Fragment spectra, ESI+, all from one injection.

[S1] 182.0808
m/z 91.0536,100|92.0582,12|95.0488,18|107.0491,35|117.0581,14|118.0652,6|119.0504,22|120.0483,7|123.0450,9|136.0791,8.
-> Formula C9H11NO3, ion [M+H]+. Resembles Tyrosine (NC(Cc1ccc(O)cc1)C(=O)O) but not peak for peak; possibly an isomer. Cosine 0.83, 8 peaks. Eluted at 90 s.
Peaks:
- 123.0450: C7H7O2+ loss of C2H5NO
- 118.0652: C8H8N+ loss of CH2O2 + H2O
- 117.0581: C8H7N+•
- 107.0491: C7H7O+ loss of C2H5NO2
- 95.0488: C6H7O+ loss of C3H5NO2
- 91.0536: C7H7+ loss of C2H5NO3

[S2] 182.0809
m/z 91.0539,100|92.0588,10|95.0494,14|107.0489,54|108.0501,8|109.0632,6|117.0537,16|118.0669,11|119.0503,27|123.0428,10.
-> Composition C9H12NO3+; not identified further. Eluted at 120 s.
Peaks:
- 123.0428: C7H7O2+ loss of C2H5NO
- 117.0537: C5H9O3+ loss of C4H3N
- 107.0489: C7H7O+ loss of C2H5NO2
- 95.0494: C6H7O+ loss of C3H5NO2
- 91.0539: C7H7+ loss of C2H5NO3

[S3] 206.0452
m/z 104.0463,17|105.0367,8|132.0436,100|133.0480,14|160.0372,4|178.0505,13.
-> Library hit: xanthurenic acid; C10H7NO4; [M+H]+; O=C(O)c1cc(O)c2cccc(O)c2n1. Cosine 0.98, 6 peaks. Eluted at 155 s.
Peaks:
- 178.0505: C9H8NO3+ loss of CO
- 132.0436: C8H6NO+ loss of C2H2O3

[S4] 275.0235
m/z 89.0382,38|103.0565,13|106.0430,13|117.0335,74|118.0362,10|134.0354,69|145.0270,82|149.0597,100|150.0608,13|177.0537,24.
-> Likely formula C10H10O7S ([M+H]+, ion C10H11O7S+). Class: Cinnamic acids and derivatives. Eluted at 181 s.
Peaks:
- 177.0537: C10H9O3+ loss of H2O4S
- 149.0597: C9H9O2+
- 145.0270: C9H5O2+
- 134.0354: C8H6O2+•
- 117.0335: C8H5O+
- 89.0382: C7H5+
Ranked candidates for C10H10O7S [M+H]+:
- ferulic acid 4-sulfate, COc1cc(C=CC(=O)O)ccc1OS(=O)(=O)O (14%)
- Isoferulic acid 3-sulfate, COc1ccc(C=CC(=O)O)cc1OS(=O)(=O)O (8%)
- other (78%)

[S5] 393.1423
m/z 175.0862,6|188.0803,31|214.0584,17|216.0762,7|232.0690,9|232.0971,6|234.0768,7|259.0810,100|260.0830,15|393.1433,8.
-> Likely formula C17H20N4O7 ([M+H]+, ion C17H21N4O7+). Eluted at 206 s.
Peaks:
- 393.1433: C17H21N4O7+ (precursor)
- 234.0768: C12H12NO4+
- 232.0971: C13H14NO3+
- 216.0762: C11H10N3O2+
- 214.0584: C8H10N2O5+•
- 188.0803: C10H10N3O+
- 175.0862: C10H11N2O+
Ranked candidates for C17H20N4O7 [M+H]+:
- Cc1cc2nc3c(=O)[nH]c(=O)nc-3n(CC(O)C(O)C(O)CO)c2cc1CO (17%)
- Riboflavol, Cc1cc2nc3c(=O)n(O)c(=O)nc-3n(CC(O)C(O)C(O)CO)c2cc1C (10%)
- Cc1cc2c(nc3c(=O)[nH]c(=O)nc-3n2CC(O)C(O)C(O)CO)c(O)c1C (in silico) (6%)
- Cc1cc2nc3c(=O)[nH]c(=O)nc-3n(CC(O)C(O)C(O)CO)c2c(O)c1C (in silico) (4%)
- other (63%)

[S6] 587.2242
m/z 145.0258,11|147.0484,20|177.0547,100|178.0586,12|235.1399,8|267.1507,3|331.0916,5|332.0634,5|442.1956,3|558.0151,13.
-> Likely formula C29H34N2O11 ([M+H]+, ion C29H35N2O11+). Eluted at 212 s.
Peaks:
- 331.0916: C16H15N2O6+
- 177.0547: C10H9O3+

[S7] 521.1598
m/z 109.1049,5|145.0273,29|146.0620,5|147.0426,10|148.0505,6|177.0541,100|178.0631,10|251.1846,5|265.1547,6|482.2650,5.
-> Likely formula C24H28N2O9S ([M+H]+, ion C24H29N2O9S+). Eluted at 212 s.
Peaks:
- 265.1547: C14H21N2O3+
- 177.0541: C10H9O3+
- 147.0426: C9H7O2+
- 146.0620: C6H12NOS+
- 145.0273: C9H5O2+
Ranked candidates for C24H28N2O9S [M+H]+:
- COc1cc(C=CC(=O)NCCCCNC(=O)C=Cc2ccc(OS(=O)(=O)O)c(OC)c2)ccc1O (in silico) (14%)
- other (86%)

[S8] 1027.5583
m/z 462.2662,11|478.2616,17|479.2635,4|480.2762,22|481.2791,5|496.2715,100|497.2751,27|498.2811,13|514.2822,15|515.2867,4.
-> Tentative composition C52H87N2O14S2+. This ion alone may not settle the call. Eluted at 237 s.

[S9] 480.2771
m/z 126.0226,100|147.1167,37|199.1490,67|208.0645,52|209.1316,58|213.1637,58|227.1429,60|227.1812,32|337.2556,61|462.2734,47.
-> Composition C26H42NO5S+; not identified further. Eluted at 250 s.
Peaks:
- 337.2556: C21H37OS+
- 227.1812: C14H27S+
- 227.1429: C16H19O+
- 213.1637: C16H21+
- 209.1316: C16H17+
- 208.0645: C7H14NO4S+
- 199.1490: C15H19+
- 147.1167: C11H15+
- 126.0226: C2H8NO3S+

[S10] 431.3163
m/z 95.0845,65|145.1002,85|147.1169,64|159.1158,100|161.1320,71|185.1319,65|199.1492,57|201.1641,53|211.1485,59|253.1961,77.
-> Composition C27H43O4+; not identified further. Class: Steroids and steroid derivatives. Eluted at 280 s.
Peaks:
- 253.1961: C19H25+
- 211.1485: C16H19+
- 201.1641: C15H21+
- 185.1319: C14H17+
- 161.1320: C12H17+
- 159.1158: C12H15+
- 147.1169: C11H15+
- 145.1002: C11H13+
- 95.0845: C7H11+

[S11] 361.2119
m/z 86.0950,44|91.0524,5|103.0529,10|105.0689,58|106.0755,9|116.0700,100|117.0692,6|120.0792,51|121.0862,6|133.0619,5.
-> Likely formula C20H28N2O4 ([M+H]+, ion C20H29N2O4+). Class: Carboxylic acids and derivatives. Eluted at 295 s.
Peaks:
- 121.0862: C5H13O3+
- 120.0792: C8H10N+
- 117.0692: C9H9+
- 116.0700: C5H10NO2+
- 105.0689: C8H9+
- 103.0529: C8H7+
- 86.0950: C5H12N+

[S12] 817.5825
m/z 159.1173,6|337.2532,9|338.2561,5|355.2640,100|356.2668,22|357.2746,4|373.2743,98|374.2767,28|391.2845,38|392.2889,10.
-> Composition C48H81O10+; not identified further. Class: Steroids and steroid derivatives. Eluted at 311 s.
Peaks:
- 391.2845: C24H39O4+
- 373.2743: C24H37O3+
- 355.2640: C24H35O2+
- 337.2532: C24H33O+
- 159.1173: C12H15+

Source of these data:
Species: Mus musculus
MS platform: maXis
Preparation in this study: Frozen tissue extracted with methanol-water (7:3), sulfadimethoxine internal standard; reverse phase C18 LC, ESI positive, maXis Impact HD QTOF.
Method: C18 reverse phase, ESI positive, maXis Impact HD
Material: gall bladder
Extract: methanol-water (7:3)
Background: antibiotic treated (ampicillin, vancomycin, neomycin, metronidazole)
Treatment: gavage of Taurocholic acid
Health: healthy
Project: Antibiotic Mice All Tissue
